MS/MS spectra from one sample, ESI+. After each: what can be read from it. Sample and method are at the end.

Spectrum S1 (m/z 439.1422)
96.9218[201]
180.9753[19]
185.0431[12]
192.9752[7]
203.0536[25]
216.9521[6]
247.0497[6]
277.0893[311] "C9H18NaO8+"
278.0921[14]
289.0771[10]
295.0875[7]
307.0871[6]
365.1056[74] "C12H22NaO11+ loss of C3H6O2"
366.1067[6]
381.0796[21]
439.1422[999] "C15H28NaO13+ (precursor)"
Assignment: Ion C15H28NaO13+, likely [M+Na]+ of C15H28O13; structure open. RT 18 s.

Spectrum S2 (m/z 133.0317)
57.0339[50] "C3H5O+ loss of C2H4OS"
58.9954[71] "C2H3S+ loss of C3H6O2"
61.0110[559] "C2H5S+ loss of C3H4O2"
72.0030[12]
74.0239[45]
74.9901[38]
75.0265[48] "C3H7S+ loss of C2H2O2"
77.0057[38]
81.0448[36]
82.0526[11]
85.0107[83] "C4H5S+ loss of CH4O2"
85.0285[123] "C4H5O2+ loss of CH4S"
87.0263[999] "C4H7S+ loss of CH2O2"
87.0552[14]
88.0299[21]
88.0391[11]
89.0420[13]
91.0212[28]
102.0913[24]
105.0005[58] "C3H5O2S+ loss of C2H4"
105.0368[47] "C4H9OS+ loss of CO"
112.0215[71]
113.0295[45]
123.0790[127]
133.0317[390] "C5H9O2S+ (precursor)"
Assignment: Ion C5H9O2S+, likely [M+H]+ of C5H8O2S; structure open. RT 19 s.
Structure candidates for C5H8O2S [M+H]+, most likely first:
0.42 3-methylsulfanyloxolan-2-one, CSC1CCOC1=O
0.58 other

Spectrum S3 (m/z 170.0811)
109.0760[14]
119.0188[12]
124.0756[25]
134.0600[302] "C8H8NO+ loss of 2 H2O"
136.0617[10]
145.0344[11]
152.0706[999] "C8H10NO2+ loss of H2O"
153.0741[38]
170.0809[209] "C8H12NO3+ (precursor)"
Assignment: Best structure, with high confidence: pyridoxine, Cc1ncc(CO)c(CO)c1O (C8H11NO3, [M+H]+). Class: Pyridines and derivatives. RT 19 s.
Structure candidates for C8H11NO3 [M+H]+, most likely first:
0.90 pyridoxine, Cc1ncc(CO)c(CO)c1O
0.10 other

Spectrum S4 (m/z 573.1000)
97.0285[118]
98.9751[191]
116.9860[82]
136.0617[222] "C5H6N5+"
143.0015[208]
158.9965[288] "C2H5ClFN2O3+"
161.0119[45]
170.9967[336]
177.0072[164] "C2H7ClFN2O4+"
182.9964[138]
185.0120[79]
186.9911[50]
189.0071[199] "C3H7ClFN2O4+"
201.0069[343]
203.0229[88]
205.0016[130]
219.0177[429]
223.0124[45]
237.0280[142]
243.0172[245]
248.9911[134]
261.0279[999]
267.0015[78]
272.9907[40]
279.0385[266]
287.0438[92]
291.0019[329]
291.0379[113]
309.0124[94]
321.0143[45]
321.0483[271]
375.0215[79]
393.0361[164]
411.0436[85]
555.0876[42] "C24H15ClF3N8O3+ loss of H2O"
573.0963[41] "C24H17ClF3N8O4+ (precursor)"
Assignment: Best formula C24H16ClF3N8O4 as [M+H]+; not identified further. RT 24 s.

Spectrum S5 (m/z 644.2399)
57.0339[12]
61.0288[49] "C2H5O2+"
69.0339[74] "C4H5O+"
73.0287[22]
81.0337[32]
85.0285[999] "C4H5O2+"
86.0318[11]
87.0442[11]
91.0391[65] "C3H7O3+"
97.0284[275] "C5H5O2+"
98.0966[21]
99.0442[46] "C5H7O2+"
103.0391[18]
109.0284[244] "C6H5O2+"
127.0390[427] "C6H7O3+"
141.0546[310] "C7H9O3+"
142.0587[11]
145.0496[739] "C6H9O4+"
146.0530[22]
163.0601[182] "C6H11O5+"
165.0551[22]
177.0547[39]
189.0546[29]
207.0653[68] "C11H11O4+"
231.0659[25]
249.0755[27]
267.0859[87] "C13H15O6+"
325.1112[40]
Assignment: The ion is C25H42NO18+. RT 25 s.

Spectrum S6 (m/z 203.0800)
56.0499[25]
70.0655[86]
72.0811[40]
84.0445[91] "C4H6NO+"
84.0809[75]
85.0286[40]
86.0965[707]
87.0997[26]
88.0393[47] "C3H6NO2+"
88.0868[28]
90.0548[25]
96.0446[55] "C5H6NO+"
97.0285[38]
98.0598[26]
102.0551[44]
112.1121[98]
114.0550[125] "C5H8NO2+ loss of C6H3N"
116.0705[72]
126.0551[66] "C6H8NO2+ loss of C5H3N"
128.0708[63]
129.1386[35]
130.0652[173] "C9H8N+ loss of C2H3NO2"
138.0548[34]
140.0706[26]
140.1071[40]
142.0864[45]
143.1179[53]
144.0653[35]
144.1020[105]
156.0657[49]
156.1019[33]
157.0762[999] "C10H9N2+ loss of CH2O2"
158.0805[66]
158.1177[238]
185.0711[50] "C11H9N2O+ loss of H2O"
203.0817[812] "C11H11N2O2+ (precursor)"
Assignment: The ion is C11H11N2O2+. RT 26 s.
Structure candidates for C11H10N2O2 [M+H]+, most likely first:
0.06 Imino-tryptophan, N=C(Cc1c[nH]c2ccccc12)C(=O)O
0.04 1,2,3,6-tetrahydropyrrolo[3,2-e]indole-2-carboxylic acid, O=C(O)C1Cc2c(ccc3[nH]ccc23)N1
0.90 other

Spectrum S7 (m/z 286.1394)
57.0340[30]
69.0338[44] "C4H5O+"
70.0654[530] "C4H8N+"
72.0811[74] "C4H10N+"
73.0287[31]
84.0444[55] "C4H6NO+"
84.0809[80] "C5H10N+"
85.0285[92] "C4H5O2+"
86.0964[32]
97.0284[53] "C5H5O2+"
106.0286[33]
109.0282[29]
110.0712[29]
112.0757[999] "C6H10NO+"
114.0548[51] "C5H8NO2+"
116.0704[42] "C5H10NO2+"
119.0176[34]
124.0393[269] "C6H6NO2+"
124.0755[34]
127.0390[35]
130.0498[26]
140.0706[571] "C7H10NO2+"
142.0498[42] "C6H8NO3+"
144.1017[27]
152.0567[32]
153.0406[58]
157.0972[62] "C7H13N2O2+"
169.0608[33]
169.1329[57] "C9H17N2O+"
174.0180[45]
183.0230[40]
185.0920[473] "C8H13N2O3+"
197.0562[52] "C8H9N2O4+ loss of C4H11NO"
206.0264[27]
250.0707[26]
286.1392[146] "C12H20N3O5+ (precursor)"
Assignment: Ion C12H20N3O5+, likely [M+H]+ of C12H19N3O5; structure open. RT 26 s.

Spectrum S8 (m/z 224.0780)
60.0812[20]
70.0655[14]
72.0811[19]
82.0653[27]
84.0444[16]
84.0809[87] "C5H10N+"
87.0439[22]
108.0445[18]
110.0963[17]
112.1119[18]
120.0809[16]
123.0438[16]
124.0396[18]
128.0704[19]
130.0864[16]
134.0964[16]
136.0758[19]
138.0549[21]
153.0407[25]
162.0549[45]
164.0704[48]
165.0546[28]
178.0724[999] "C7H8N5O+ loss of CH2O2"
179.0557[16]
179.0755[27]
179.1180[15]
179.1537[26]
180.1017[20]
192.0879[56]
193.0719[15]
205.0970[30]
206.0666[18]
206.0814[18]
206.1181[15]
206.1650[20]
224.0774[150] "C8H10N5O3+ (precursor)"
Assignment: Ion C8H10N5O3+, likely [M+H]+ of C8H9N5O3; structure open. RT 27 s.
Structure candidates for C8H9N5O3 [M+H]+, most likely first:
0.46 2-[(6-oxo-1,7-dihydropurin-2-yl)amino]propanoic acid, CC(Nc1nc2nc[nH]c2c(=O)[nH]1)C(=O)O
0.54 other

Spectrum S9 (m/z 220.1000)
57.0339[49] "C3H5O+"
60.0448[285] "C2H6NO+"
61.0110[138] "C2H5S+"
69.0338[55] "C4H5O+"
70.0655[73] "C4H8N+"
72.0809[94] "C4H10N+"
74.0602[59] "C3H8NO+"
85.0284[49] "C4H5O2+"
85.0649[168] "C5H9O+"
86.0965[300] "C5H12N+"
87.0263[50] "C4H7S+"
88.0394[46] "C3H6NO2+"
90.0549[249] "C3H8NO2+"
94.0650[73] "C6H8N+"
95.0602[65]
97.0284[113] "C5H5O2+"
126.0913[999] "C7H12NO+ loss of C2H6O2S"
130.0654[138] "C9H8N+ loss of H10O3S"
132.0443[84]
132.1019[191] "C6H14NO2+ loss of C3H4OS"
133.0317[357] "C5H9O2S+ loss of C4H9NO"
136.0614[46]
146.0602[159]
150.0555[51]
157.0759[63]
158.0602[264]
159.0949[135]
160.0787[153] "C7H14NOS+ loss of C2H4O2"
173.1279[179]
174.0548[106]
174.0947[720] "C8H16NOS+ loss of CH2O2"
175.0865[731]
176.1186[74]
184.0965[102] "C9H14NO3+ loss of H4S"
202.1067[144]
220.0978[235] "C9H18NO3S+ (precursor)"
Assignment: Ion C9H18NO3S+, likely [M+H]+ of C9H17NO3S; structure open. Class: Carboxylic acids and derivatives. RT 29 s.

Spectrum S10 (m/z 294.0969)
70.0654[24] "C4H8N+"
72.0810[21]
84.0445[61] "C4H6NO+"
84.0809[225]
85.0286[50]
86.0965[23]
87.0442[24]
88.0393[33]
91.0541[66]
95.0491[78]
102.0550[43]
119.0491[482] "C8H7O+"
120.0808[164]
121.0648[33]
123.0440[830] "C7H7O2+"
124.0469[27]
130.0499[744] "C5H8NO3+"
136.0757[506]
137.0594[41]
137.0791[42]
144.1018[33]
147.0440[526] "C9H7O2+"
148.0474[27]
162.0778[22]
165.0546[933] "C9H9O3+"
166.0576[29]
201.1017[26]
202.0861[251] "C12H12NO2+ loss of C2H4O4"
220.0964[21] "C12H14NO3+ loss of C2H2O3"
230.1388[30]
247.1075[63]
248.0916[999] "C13H14NO4+ loss of CH2O2"
249.0950[52]
258.1337[33]
276.1454[35]
294.0965[797] "C14H16NO6+ (precursor)"
Assignment: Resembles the [M+H]+ spectrum of a known compound (O=C(O)C1CCCN1C(Cc1ccc(O)cc1)C(=O)O, m/z 280.1179); the precursor differs by +O -H2. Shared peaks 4, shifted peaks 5. Ion C14H16NO6+, neutral C14H15NO6. Treat the relationship as a lead only. RT 31 s.

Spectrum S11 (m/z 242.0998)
70.0653[7]
82.0653[6]
83.0604[9]
84.0809[19]
86.0965[11]
112.0369[112] "C3H7NNaO2+"
125.0574[5]
153.0522[94] "C6H10NaO3+ loss of C3H7NO2"
171.0633[12] "C6H12NaO4+ loss of C3H5NO"
178.0860[12]
194.0780[6] "C8H13NNaO3+ loss of CH4O2"
197.1284[5]
198.1123[5]
210.0872[12]
224.0896[110] "C9H15NNaO4+ loss of H2O"
225.0933[7]
225.1597[7]
242.0997[999] "C9H17NNaO5+ (precursor)"
Assignment: [M+Na]+, C9H17NO5, CC(C)(CO)C(O)C(=O)NCCC(=O)O, pantothenic acid [level 2]. RT 32 s.

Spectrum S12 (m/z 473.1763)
81.0336[212] "C5H5O+"
84.0445[140] "C4H6NO+"
97.0284[302] "C5H5O2+"
110.0602[50] "C6H8NO+"
111.0441[104] "C6H7O2+"
114.0551[84] "C5H8NO2+"
119.0492[67] "C8H7O+"
123.0442[83] "C7H7O2+"
130.0498[261] "C5H8NO3+"
134.0598[52] "C8H8NO+"
136.0757[252] "C8H10NO+"
142.0500[64] "C6H8NO3+"
147.0441[68] "C9H7O2+"
148.0756[95] "C9H10NO+"
162.0549[110] "C9H8NO2+"
164.0701[84] "C9H10NO2+"
165.0546[382] "C9H9O3+"
176.0704[117] "C10H10NO2+"
180.0657[54] "C9H10NO3+"
182.0811[284] "C9H12NO3+"
192.0654[91] "C10H10NO3+"
194.0813[175] "C10H12NO3+"
202.0862[144] "C12H12NO2+"
204.1024[52] "C12H14NO2+"
208.0604[999] "C10H10NO4+"
226.0710[71] "C10H12NO5+"
238.0710[215] "C11H12NO5+"
248.0916[191] "C13H14NO4+"
250.1075[55] "C13H16NO4+"
256.0810[170] "C11H14NO6+"
294.0966[275] "C14H16NO6+"
389.1342[495] "C19H21N2O7+ loss of CH8O4"
401.1349[58] "C20H21N2O7+ loss of H8O4"
419.1460[67] "C20H23N2O8+ loss of 3 H2O"
437.1551[210] "C20H25N2O9+ loss of 2 H2O"
455.1649[86] "C20H27N2O10+ loss of H2O"
Assignment: Ion C20H29N2O11+, likely [M+H]+ of C20H28N2O11; structure open. RT 32 s.
Structure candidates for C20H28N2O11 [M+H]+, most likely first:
0.12 O=C(CCC(NCC(=O)C(O)C(O)C(O)CO)C(=O)O)NC(Cc1ccc(O)cc1)C(=O)O (in silico)
0.88 other

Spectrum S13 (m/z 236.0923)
70.0653[157] "C4H8N+"
72.0811[172] "C4H10N+"
84.0810[182] "C5H10N+"
86.0964[161]
91.0541[67] "C7H7+"
94.0653[73] "C6H8N+"
98.0600[63] "C5H8NO+"
107.0490[103] "C7H7O+"
118.0656[66] "C8H8N+"
118.0862[55]
119.0496[51] "C8H7O+"
120.0808[681] "C8H10N+"
123.0789[350]
134.0604[74] "C8H8NO+"
136.0756[582] "C8H10NO+"
142.0865[309]
145.0648[53] "C10H9O+ loss of C2H5NO3"
146.0598[264] "C9H8NO+ loss of C3H6O3"
146.0965[999] "C10H12N+ loss of C2H2O4"
148.1108[69]
150.0553[80] "C8H8NO2+ loss of C4H6O2"
162.0909[64] "C10H12NO+ loss of C2H2O3"
164.0704[194] "C9H10NO2+ loss of C3H4O2"
166.0620[61]
172.0757[174] "C11H10NO+ loss of CH2O2 + H2O"
174.0538[95]
174.0914[908] "C11H12NO+ loss of CH2O3"
176.0724[85]
190.0871[624] "C11H12NO2+ loss of CH2O2"
192.0654[432] "C10H10NO3+ loss of C2H4O"
202.0518[61]
207.1137[55]
217.0966[102]
218.0820[102] "C12H12NO3+ loss of H2O"
218.1004[88]
236.0918[839] "C12H14NO4+ (precursor)"
Assignment: The ion is C12H14NO4+. RT 33 s.

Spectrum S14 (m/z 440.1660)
70.0654[62] "C4H8N+"
81.0803[26]
84.0445[318] "C4H6NO+"
84.0808[33]
102.0547[110] "C4H8NO2+"
119.0492[52] "C8H7O+"
120.0807[29]
123.0437[121] "C7H7O2+"
126.0542[37]
130.0499[266] "C5H8NO3+"
136.0756[858] "C8H10NO+"
141.0655[61] "C6H9N2O2+"
147.0438[48] "C9H7O2+"
159.0759[49] "C6H11N2O3+"
165.0546[999] "C9H9O3+"
182.0811[999] "C9H12NO3+"
202.0862[230] "C12H12NO2+"
241.0831[112]
248.0916[178] "C13H14NO4+"
294.0976[66] "C14H16NO6+"
311.1236[237] "C14H19N2O6+"
Assignment: Ion C19H26N3O9+, likely [M+H]+ of C19H25N3O9; structure open. RT 39 s.
Structure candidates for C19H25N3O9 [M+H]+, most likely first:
0.15 NC(CCC(=O)NC(CCC(=O)NC(Cc1ccc(O)cc1)C(=O)O)C(=O)O)C(=O)O (in silico)
0.03 NC(CCC(=O)NC(CCC(=O)O)C(=O)NC(Cc1ccc(O)cc1)C(=O)O)C(=O)O (in silico)
0.82 other

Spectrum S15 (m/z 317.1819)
68.0694[44]
70.0654[209] "C4H8N+"
72.0810[56] "C4H10N+"
84.0809[204] "C5H10N+"
86.0602[835] "C4H8NO+"
86.0966[642] "C5H12N+"
87.0440[50] "C4H7O2+"
87.0554[40] "C3H7N2O+"
89.0716[48] "C3H9N2O+"
99.0554[71] "C4H7N2O+"
104.0704[49] "C4H10NO2+"
116.0705[66] "C5H10NO2+"
128.0704[99] "C6H10NO2+"
129.1019[101] "C6H13N2O+"
132.1019[107] "C6H14NO2+"
136.0750[41] "C8H10NO+"
141.0657[672] "C6H9N2O2+"
152.0344[85] "C7H6NO3+"
153.1022[77] "C8H13N2O+"
158.0921[209] "C6H12N3O2+"
166.0859[190] "C9H12NO2+"
169.0609[599] "C7H9N2O3+"
171.1131[92] "C8H15N2O2+"
172.0969[634] "C8H14NO3+"
173.1001[62]
175.0727[46]
175.1187[49] "C6H15N4O2+"
186.0872[999] "C7H12N3O3+"
187.1075[84] "C8H15N2O3+"
189.1228[243] "C8H17N2O3+"
212.0913[205] "C10H14NO4+"
229.1182[95] "C10H17N2O4+ loss of C3H8N2O"
246.1440[81] "C10H20N3O4+ loss of C3H5NO"
254.1501[667] "C12H20N3O3+ loss of CH5NO2"
300.1542[60] "C13H22N3O5+ loss of NH3"
312.9418[47]
Assignment: Ion C13H25N4O5+, likely [M+H]+ of C13H24N4O5; structure open. RT 42 s.
Structure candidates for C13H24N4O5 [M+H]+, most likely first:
0.14 Ala-Asn-Leu, CC(C)CC(NC(=O)C(CC(N)=O)NC(=O)C(C)N)C(=O)O
0.07 Ala-Asn-Ile, CCC(C)C(NC(=O)C(CC(N)=O)NC(=O)C(C)N)C(=O)O
0.79 other

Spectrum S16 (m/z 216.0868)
55.0183[18]
70.0655[245] "C4H8N+"
72.0812[32]
74.0602[17]
81.0338[31]
84.0444[25]
84.0808[81] "C5H10N+"
85.0402[13]
86.0965[77] "C5H12N+"
93.0698[64] "C7H9+"
96.0443[233] "C5H6NO+"
97.0647[19]
101.0233[20]
104.0342[91] "C3H6NO3+"
106.0650[66] "C7H8N+"
110.0965[17]
113.0597[29]
114.0545[16]
116.0705[79] "C5H10NO2+"
121.0648[999] "C8H9O+ loss of CH5NO4"
122.0683[23]
126.0917[22]
129.1019[18]
130.0495[14]
152.0706[58] "C8H10NO2+ loss of CH2O2 + H2O"
152.1071[21]
155.1180[15]
156.1021[58]
169.1335[65]
170.0814[98] "C8H12NO3+ loss of CH2O2"
170.1177[20]
197.1276[20]
198.0763[417] "C9H12NO4+ loss of H2O"
198.1129[70]
199.0787[14]
216.0849[40] "C9H14NO5+ (precursor)"
Assignment: Ion C9H14NO5+, likely [M+H]+ of C9H13NO5; structure open. RT 44 s.
Structure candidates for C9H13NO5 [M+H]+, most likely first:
0.17 Succinyl-L-proline, O=C(O)CCC(=O)N1CCCC1C(=O)O
0.83 other

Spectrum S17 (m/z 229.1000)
69.0703[12]
70.0654[999] "C4H8N+"
72.0811[11]
84.0809[11]
86.0965[228] "C5H12N+"
116.0706[288] "C5H10NO2+"
133.0317[43] "C5H9O2S+ loss of C5H8N2"
149.0119[22]
156.0808[28]
183.0920[21]
183.1493[12]
229.0974[43]
Assignment: Ion formula probably C10H17N2O2S+. Another ion of the same compound would help confirm this. RT 45 s.

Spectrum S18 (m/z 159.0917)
72.0810[29]
98.0600[17]
113.9639[10]
115.0540[31] "C9H7+ loss of CH4N2"
117.0574[37]
118.0652[30] "C8H8N+ loss of C2H3N"
130.0652[170] "C9H8N+ loss of CH3N"
132.0808[730] "C9H10N+ loss of HCN"
133.0841[27]
140.0705[22]
142.0651[97] "C10H8N+ loss of NH3"
159.0918[999] "C10H11N2+ (precursor)"
Assignment: The ion is C10H11N2+. RT 52 s.

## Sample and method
Source given for the study: C57BL/6N
Instrument: Q Exactive
Study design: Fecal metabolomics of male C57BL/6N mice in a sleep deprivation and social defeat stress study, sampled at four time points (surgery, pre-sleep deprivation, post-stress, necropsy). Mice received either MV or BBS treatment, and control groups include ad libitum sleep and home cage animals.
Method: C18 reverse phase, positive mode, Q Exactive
Extract: methanol-water (1:1)
Time: pre sleep deprivation
Latitude and longitude as deposited: 42.06 N, 87.67 W
Material: control food
Title: ONR Primary - Stool
Keywords: sleep, GNPS, ONR, Stool, Metabolomics
